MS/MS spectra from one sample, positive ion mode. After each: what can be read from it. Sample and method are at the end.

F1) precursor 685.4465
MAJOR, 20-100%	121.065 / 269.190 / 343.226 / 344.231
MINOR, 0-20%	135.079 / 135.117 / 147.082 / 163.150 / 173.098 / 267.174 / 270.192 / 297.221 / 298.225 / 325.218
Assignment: Ion formula C44H61O6+; adduct and structure open. Class: Steroids and steroid derivatives. It comes off at 3.6 min.
Peak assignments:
- 121.065 C8H9O+
- 135.117 C10H15+
- 267.174 C19H23O+
- 269.190 C19H25O+
- 297.221 C21H29O+
- 343.226 C22H31O3+

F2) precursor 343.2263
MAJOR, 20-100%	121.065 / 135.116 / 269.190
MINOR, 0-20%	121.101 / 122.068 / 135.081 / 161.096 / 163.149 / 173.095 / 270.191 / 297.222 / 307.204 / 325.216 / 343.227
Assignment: Ion formula C22H31O3+; adduct and structure open. Class: Steroids and steroid derivatives. It comes off at 3.6 min.
Peak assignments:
- 121.065 C8H9O+
- 121.101 C9H13+
- 135.081 C9H11O+
- 135.116 C10H15+
- 161.096 C11H13O+
- 163.149 C12H19+
- 173.095 C12H13O+
- 269.190 C19H25O+ (loss of C3H6O2)
- 297.222 C21H29O+ (loss of CH2O2)
- 325.216 C22H29O2+ (loss of H2O)
- 343.227 precursor

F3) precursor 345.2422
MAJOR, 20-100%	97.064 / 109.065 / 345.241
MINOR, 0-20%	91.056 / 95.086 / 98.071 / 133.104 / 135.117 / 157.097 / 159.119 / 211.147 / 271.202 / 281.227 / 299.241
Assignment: Ion formula C22H33O3+; adduct and structure open. Class: Steroids and steroid derivatives. It comes off at 3.8 min.
Possible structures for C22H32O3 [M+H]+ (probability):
- 0.38 Testosterone propionate, CCC(=O)OC1CCC2C3CCC4=CC(=O)CCC4(C)C3CCC12C
- 0.09 3-oxo-23,24-bisnor-4-cholenoate, CC(C(=O)O)C1CCC2C3CCC4=CC(=O)CCC4(C)C3CCC12C
- 0.05 CC(=O)C1(O)C(C)CC2C3CCC4=CC(=O)CCC4(C)C3CCC21C
- 0.48 not listed
Peak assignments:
- 95.086 C7H11+
- 97.064 C6H9O+
- 109.065 C7H9O+
- 135.117 C10H15+
- 281.227 C21H29+ (loss of CH2O2 + H2O)
- 345.241 precursor

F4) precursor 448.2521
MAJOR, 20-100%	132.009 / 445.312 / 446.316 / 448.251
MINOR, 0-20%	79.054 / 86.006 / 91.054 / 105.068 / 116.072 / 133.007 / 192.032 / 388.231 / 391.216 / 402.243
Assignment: Not annotated. It comes off at 4.0 min.

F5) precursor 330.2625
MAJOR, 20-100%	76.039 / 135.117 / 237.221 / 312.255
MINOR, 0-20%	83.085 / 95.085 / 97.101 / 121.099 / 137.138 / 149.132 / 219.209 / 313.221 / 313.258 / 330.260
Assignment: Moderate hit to 3-hydroxyhexadecanoyl glycine, C(CCCCCCCCC)CCCC(O)CC(=O)NCC(=O)O; C18H35NO4 as [M+H]+. The formula is firmer than the structure. Chain, branch and double-bond positions are not determined. Class: Organic acids and derivatives > Carboxylic acids and derivatives. It comes off at 4.4 min.
Peak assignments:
- 76.039 C2H6NO2+
- 83.085 C6H11+
- 95.085 C7H11+
- 97.101 C7H13+
- 135.117 C10H15+
- 149.132 C11H17+
- 237.221 C16H29O+ (loss of C2H7NO3)
- 312.255 C18H34NO3+ (loss of H2O)
- 330.260 precursor

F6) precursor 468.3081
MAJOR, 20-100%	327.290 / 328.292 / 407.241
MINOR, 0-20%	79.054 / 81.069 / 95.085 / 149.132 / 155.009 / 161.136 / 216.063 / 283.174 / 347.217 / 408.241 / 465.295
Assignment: lysophosphatidylethanolamine; LPE 17:0; C22H46NO7P; [M+H]+. It comes off at 4.5 min.
Peak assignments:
- 79.054 C6H7+
- 81.069 C6H9+
- 95.085 C7H11+
- 149.132 C11H17+
- 216.063 C5H15NO6P+
- 327.290 C20H39O3+

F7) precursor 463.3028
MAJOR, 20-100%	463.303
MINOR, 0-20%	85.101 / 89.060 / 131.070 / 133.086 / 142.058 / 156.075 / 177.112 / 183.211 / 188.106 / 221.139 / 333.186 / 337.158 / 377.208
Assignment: Likely formula C25H44O6 ([M+Na]+, ion C25H44NaO6+). Class: Benzene and substituted derivatives. This ion alone may not settle the call. It comes off at 4.6 min.
Peak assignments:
- 85.101 C6H13+
- 131.070 C6H11O3+
- 183.211 C13H27+
- 463.303 precursor

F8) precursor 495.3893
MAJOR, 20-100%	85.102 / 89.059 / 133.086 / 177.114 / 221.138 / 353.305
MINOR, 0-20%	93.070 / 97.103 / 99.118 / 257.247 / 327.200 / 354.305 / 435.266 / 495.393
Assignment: Likely formula C26H54O8 ([M+H]+, ion C26H55O8+). Class: Organooxygen compounds. It comes off at 4.6 min.
Possible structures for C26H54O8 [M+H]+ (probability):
- 0.26 Dodecylheptaglycol, CCCCCCCCCCCCOCCOCCOCCOCCOCCOCCOCCO
- 0.74 not listed
Peak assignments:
- 85.102 C6H13+
- 89.059 C4H9O2+
- 93.070 C7H9+
- 133.086 C6H13O3+
- 221.138 C10H21O5+
- 257.247 C16H33O2+
- 327.200 C14H31O8+
- 495.393 precursor

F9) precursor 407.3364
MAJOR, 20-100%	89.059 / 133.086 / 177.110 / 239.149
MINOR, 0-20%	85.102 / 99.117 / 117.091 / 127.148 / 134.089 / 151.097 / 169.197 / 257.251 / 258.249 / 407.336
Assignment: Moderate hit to Laureth-5, C(CCCCCCCCCCC)OCCOCCOCCOCCOCCO; C22H46O6 as [M+H]+. The formula is firmer than the structure. Chain isomers are possible. Compound class: Organic oxygen compounds / Organooxygen compounds. It comes off at 4.7 min.
Peak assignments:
- 85.102 C6H13+
- 99.117 C7H15+
- 117.091 C6H13O2+
- 127.148 C9H19+
- 151.097 C6H15O4+
- 239.149 C10H23O6+
- 407.336 precursor

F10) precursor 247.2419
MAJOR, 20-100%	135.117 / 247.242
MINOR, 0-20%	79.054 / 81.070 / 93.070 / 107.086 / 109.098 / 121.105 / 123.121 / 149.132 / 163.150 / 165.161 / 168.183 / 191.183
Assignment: Ion formula C18H31+; adduct and structure open. This ion alone may not settle the call. It comes off at 4.9 min.
Peak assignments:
- 79.054 C6H7+
- 81.070 C6H9+
- 93.070 C7H9+
- 107.086 C8H11+
- 135.117 C10H15+
- 149.132 C11H17+ (loss of C7H14)
- 247.242 precursor

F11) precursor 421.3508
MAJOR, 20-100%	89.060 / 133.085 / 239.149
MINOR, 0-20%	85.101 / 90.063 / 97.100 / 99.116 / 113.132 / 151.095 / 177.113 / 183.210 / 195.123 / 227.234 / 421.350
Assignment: Likely formula C23H48O6 ([M+H]+, ion C23H49O6+). Class: Organooxygen compounds. It comes off at 5.1 min.
Possible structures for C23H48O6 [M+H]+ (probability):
- 0.46 2-[2-[2-[2-(2-tridecoxyethoxy)ethoxy]ethoxy]ethoxy]ethanol, CCCCCCCCCCCCCOCCOCCOCCOCCOCCO
- 0.04 CC(C)CC(C)CC(C)CC(C)COCCOCCOCCOCCOCCO
- 0.03 CC(C)CC(C)CCCC(C)CCOCCOCCOCCOCCOCCO
- 0.47 not listed
Peak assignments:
- 85.101 C6H13+
- 99.116 C7H15+
- 113.132 C8H17+
- 195.123 C8H19O5+
- 239.149 C10H23O6+
- 421.350 precursor

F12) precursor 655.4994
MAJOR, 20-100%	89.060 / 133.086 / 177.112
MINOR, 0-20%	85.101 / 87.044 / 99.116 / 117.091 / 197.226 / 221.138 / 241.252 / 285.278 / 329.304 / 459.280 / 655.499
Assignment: Likely formula C34H70O11 ([M+H]+, ion C34H71O11+). Class: Organooxygen compounds. It comes off at 5.1 min.
Possible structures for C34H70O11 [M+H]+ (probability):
- 0.47 CCCCCCCCCCCCCCOCCOCCOCCOCCOCCOCCOCCOCCOCCOCCO
- 0.53 not listed
Peak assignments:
- 85.101 C6H13+
- 87.044 C4H7O2+
- 89.060 C4H9O2+
- 99.116 C7H15+
- 117.091 C6H13O2+
- 133.086 C6H13O3+
- 177.112 C8H17O4+
- 197.226 C14H29+
- 221.138 C10H21O5+
- 241.252 C16H33O+
- 285.278 C18H37O2+
- 329.304 C20H41O3+
- 459.280 C20H43O11+
- 655.499 precursor

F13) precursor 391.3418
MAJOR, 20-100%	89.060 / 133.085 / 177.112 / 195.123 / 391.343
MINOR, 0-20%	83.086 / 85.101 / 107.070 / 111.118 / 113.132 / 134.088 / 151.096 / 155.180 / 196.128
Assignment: Likely formula C22H46O5 ([M+H]+, ion C22H47O5+). Class: Organooxygen compounds. It comes off at 5.6 min.
Possible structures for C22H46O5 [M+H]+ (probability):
- 0.48 2-[2-[2-(2-tetradecoxyethoxy)ethoxy]ethoxy]ethanol, CCCCCCCCCCCCCCOCCOCCOCCOCCO
- 0.52 not listed
Peak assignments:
- 83.086 C6H11+
- 85.101 C6H13+
- 107.070 C4H11O3+
- 111.118 C8H15+
- 113.132 C8H17+
- 151.096 C6H15O4+
- 155.180 C11H23+
- 195.123 C8H19O5+
- 391.343 precursor

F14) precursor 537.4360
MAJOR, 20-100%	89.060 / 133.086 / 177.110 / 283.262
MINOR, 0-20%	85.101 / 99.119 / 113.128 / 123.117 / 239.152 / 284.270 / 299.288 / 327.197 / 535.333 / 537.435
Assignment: Likely formula C29H60O8 ([M+H]+, ion C29H61O8+). Class: Organooxygen compounds. It comes off at 5.7 min.
Possible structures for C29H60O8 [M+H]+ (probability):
- 0.37 CCCCCCCCCCCCCCCOCCOCCOCCOCCOCCOCCOCCO
- 0.03 CC(C)CCCC(C)CCCC(C)CCOCCOCCOCCOCCOCCOCCOCCO
- 0.60 not listed
Peak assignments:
- 85.101 C6H13+
- 123.117 C9H15+
- 283.262 C18H35O2+
- 537.435 precursor

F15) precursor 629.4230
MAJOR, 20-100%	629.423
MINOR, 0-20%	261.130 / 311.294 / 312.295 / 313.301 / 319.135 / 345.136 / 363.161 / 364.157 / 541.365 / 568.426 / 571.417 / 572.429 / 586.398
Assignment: Likely formula C32H62O10 ([M+Na]+, ion C32H62NaO10+). Class: Carboxylic acids and derivatives. It comes off at 6.3 min.
Possible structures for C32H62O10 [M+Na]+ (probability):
- 0.51 CCCCCCCCCCCCCCCCCC(=O)OCCOCCOCCOCCOCCOCCOCC(=O)O
- 0.49 not listed
Peak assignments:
- 261.130 C10H22NaO6+
- 311.294 C20H39O2+
- 363.161 C14H28NaO9+
- 571.417 C30H60NaO8+ (loss of C2H2O2)
- 629.423 precursor

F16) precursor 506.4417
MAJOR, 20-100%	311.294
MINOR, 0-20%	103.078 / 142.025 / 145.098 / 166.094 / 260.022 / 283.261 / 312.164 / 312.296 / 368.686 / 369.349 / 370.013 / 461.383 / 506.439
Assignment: Unknown. It comes off at 6.6 min.

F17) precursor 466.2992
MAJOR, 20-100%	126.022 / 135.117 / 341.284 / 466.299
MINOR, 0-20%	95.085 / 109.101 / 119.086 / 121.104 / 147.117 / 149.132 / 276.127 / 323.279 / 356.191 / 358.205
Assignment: Ion formula C26H44NO4S+; adduct and structure open. Class: Steroids and steroid derivatives. It comes off at 6.7 min.
Peak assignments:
- 95.085 C7H11+
- 109.101 C8H13+
- 119.086 C9H11+
- 126.022 C2H8NO3S+
- 135.117 C10H15+
- 147.117 C11H15+
- 149.132 C11H17+
- 276.127 C12H22NO4S+
- 341.284 C24H37O+
- 358.205 C18H32NO4S+
- 466.299 precursor

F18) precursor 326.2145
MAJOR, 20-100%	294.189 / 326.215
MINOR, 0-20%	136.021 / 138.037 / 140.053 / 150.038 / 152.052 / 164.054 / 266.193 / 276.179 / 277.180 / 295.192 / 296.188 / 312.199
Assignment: Likely formula C18H31NO2S ([M+H]+, ion C18H32NO2S+). It comes off at 6.8 min.
Possible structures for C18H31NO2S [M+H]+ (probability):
- 0.17 CCCCCCCCCCCCCc1scnc1C(=O)OC (in silico)
- 0.83 not listed
Peak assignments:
- 138.037 C7H8NS+
- 150.038 C8H8NS+
- 266.193 C16H28NS+ (loss of C2H4O2)
- 276.179 C17H26NS+ (loss of CH6O2)
- 294.189 C17H28NOS+ (loss of CH4O)
- 312.199 C17H30NO2S+ (loss of CH2)
- 326.215 precursor

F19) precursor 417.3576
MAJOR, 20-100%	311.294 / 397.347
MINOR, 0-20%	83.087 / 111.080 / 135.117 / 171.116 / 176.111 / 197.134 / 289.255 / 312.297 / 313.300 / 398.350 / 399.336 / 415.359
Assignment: Likely formula C24H48O5 ([M+H]+, ion C24H49O5+). Class: Fatty Acyls. It comes off at 6.8 min.
Possible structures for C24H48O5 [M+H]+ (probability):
- 0.49 2-[2-(2-hydroxyethoxy)ethoxy]ethyl octadecanoate, CCCCCCCCCCCCCCCCCC(=O)OCCOCCOCCO
- 0.20 2-[2-(2-hydroxyethoxy)ethoxy]ethyl 16-methylheptadecanoate, CC(C)CCCCCCCCCCCCCCC(=O)OCCOCCOCCO
- 0.31 not listed
Peak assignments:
- 111.080 C7H11O+
- 135.117 C10H15+
- 171.116 C13H15+
- 311.294 C20H39O2+

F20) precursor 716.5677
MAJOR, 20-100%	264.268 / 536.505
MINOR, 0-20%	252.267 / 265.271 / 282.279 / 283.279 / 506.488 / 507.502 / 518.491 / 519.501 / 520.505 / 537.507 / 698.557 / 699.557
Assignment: Likely formula C40H77NO9 ([M+H]+, ion C40H78NO9+). Class: Sphingolipids. It comes off at 7.0 min.
Peak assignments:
- 264.268 C18H34N+
- 282.279 C18H36NO+
- 518.491 C34H64NO2+
- 536.505 C34H66NO3+
- 698.557 C40H76NO8+ (loss of H2O)

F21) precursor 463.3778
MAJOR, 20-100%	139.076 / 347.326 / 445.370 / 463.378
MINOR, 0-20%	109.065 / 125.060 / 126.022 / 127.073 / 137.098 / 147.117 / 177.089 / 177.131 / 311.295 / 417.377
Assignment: Ion formula C29H51O4+; adduct and structure open. It comes off at 7.1 min.
Possible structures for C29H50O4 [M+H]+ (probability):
- 0.19 Alpha-Tocospiro A, CC(=O)C1(O)C(C)=C(C)C(=O)C12CCC(C)(CCCC(C)CCCC(C)CCCC(C)C)O2
- 0.03 CC1=C(C)C(=O)C2(C)OC(C)(CCCC(C)CCCC(C)CCCC(C)C)CCC2(O)C1=O
- 0.78 not listed
Peak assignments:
- 109.065 C7H9O+
- 125.060 C7H9O2+
- 139.076 C8H11O2+
- 147.117 C11H15+
- 311.295 C20H39O2+
- 445.370 C29H49O3+ (loss of H2O)
- 463.378 precursor

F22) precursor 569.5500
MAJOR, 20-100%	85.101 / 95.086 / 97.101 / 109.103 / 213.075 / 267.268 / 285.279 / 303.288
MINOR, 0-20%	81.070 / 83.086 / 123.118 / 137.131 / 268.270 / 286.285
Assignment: Ion formula C36H73O4+; adduct and structure open. It comes off at 7.2 min.
Peak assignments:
- 81.070 C6H9+
- 83.086 C6H11+
- 85.101 C6H13+
- 95.086 C7H11+
- 97.101 C7H13+
- 123.118 C9H15+
- 267.268 C18H35O+
- 285.279 C18H37O2+
- 303.288 C18H39O3+

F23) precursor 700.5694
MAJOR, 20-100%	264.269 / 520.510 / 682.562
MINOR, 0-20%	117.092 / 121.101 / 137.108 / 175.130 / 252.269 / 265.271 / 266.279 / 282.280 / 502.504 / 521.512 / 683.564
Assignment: [M+H]+ of HexCer 18:1;O2/16:0, C40H77NO8 (rule-based lipid annotation). It comes off at 7.3 min.
Peak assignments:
- 117.092 C6H13O2+
- 252.269 C17H34N+
- 264.269 C18H34N+
- 282.280 C18H36NO+
- 520.510 C34H66NO2+
- 682.562 C40H76NO7+ (loss of H2O)

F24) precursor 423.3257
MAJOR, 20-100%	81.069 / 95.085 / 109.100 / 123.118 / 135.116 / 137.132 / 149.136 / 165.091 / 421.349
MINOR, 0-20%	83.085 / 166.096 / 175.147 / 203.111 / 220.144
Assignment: Ion formula C29H43O2+; adduct and structure open. Class: Prenol lipids. It comes off at 7.9 min.
Possible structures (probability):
- 0.30 Vatiquinone, CC(C)=CCCC(C)=CCCC(C)=CCCC(C)(O)CCC1=C(C)C(=O)C(C)=C(C)C1=O as [M+H-H2O]+
- 0.14 CC(C)=CCCC(C)=CC=CC(C)=CCCC1(C)CCc2c(C)c(O)c(C)c(C)c2O1 as [M+H]+
- 0.56 not listed
Peak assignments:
- 81.069 C6H9+
- 83.085 C6H11+
- 95.085 C7H11+
- 135.116 C10H15+
- 137.132 C10H17+
- 165.091 C10H13O2+

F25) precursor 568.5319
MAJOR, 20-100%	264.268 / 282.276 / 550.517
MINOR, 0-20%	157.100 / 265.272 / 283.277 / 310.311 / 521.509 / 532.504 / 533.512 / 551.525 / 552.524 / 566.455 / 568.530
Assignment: Likely formula C35H69NO4 ([M+H]+, ion C35H70NO4+). It comes off at 8.2 min.
Peak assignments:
- 264.268 C18H34N+
- 310.311 C20H40NO+
- 550.517 C35H68NO3+ (loss of H2O)
- 568.530 precursor

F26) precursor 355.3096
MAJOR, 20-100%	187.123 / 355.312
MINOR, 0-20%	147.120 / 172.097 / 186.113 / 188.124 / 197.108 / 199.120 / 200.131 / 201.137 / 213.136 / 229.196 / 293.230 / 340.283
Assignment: Unknown. It comes off at 8.3 min.

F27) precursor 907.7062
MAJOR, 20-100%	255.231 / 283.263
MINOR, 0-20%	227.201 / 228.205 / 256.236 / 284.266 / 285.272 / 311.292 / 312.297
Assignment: Unknown. It comes off at 8.6 min.

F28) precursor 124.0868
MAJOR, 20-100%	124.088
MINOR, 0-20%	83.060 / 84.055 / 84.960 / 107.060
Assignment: Ion formula C6H10N3+; adduct and structure open. It comes off at 10.1 min.
Peak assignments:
- 83.060 C4H7N2+ (loss of C2H3N)
- 84.055 C3H6N3+ (loss of C3H4)
- 107.060 C6H7N2+ (loss of NH3)
- 124.088 precursor

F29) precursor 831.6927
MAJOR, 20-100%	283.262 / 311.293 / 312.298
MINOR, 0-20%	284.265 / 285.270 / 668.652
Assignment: Ion formula C48H95O10+; adduct and structure open. This ion alone may not settle the call. It comes off at 11.8 min.
Peak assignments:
- 283.262 C18H35O2+
- 311.293 C20H39O2+

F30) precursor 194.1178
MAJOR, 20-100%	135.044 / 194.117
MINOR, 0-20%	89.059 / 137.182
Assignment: Ion formula C11H16NO2+; adduct and structure open. It comes off at 12.3 min.
Peak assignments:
- 135.044 C8H7O2+ (loss of C3H9N)
- 194.117 precursor

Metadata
Sample origin: Homo sapiens
Instrument: maXis
Preparation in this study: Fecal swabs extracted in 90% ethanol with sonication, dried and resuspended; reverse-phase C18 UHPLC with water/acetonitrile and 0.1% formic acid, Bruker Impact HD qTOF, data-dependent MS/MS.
Extract: 90% ethanol
Material: feces (swab extract)
Title: AMG 500 09202016
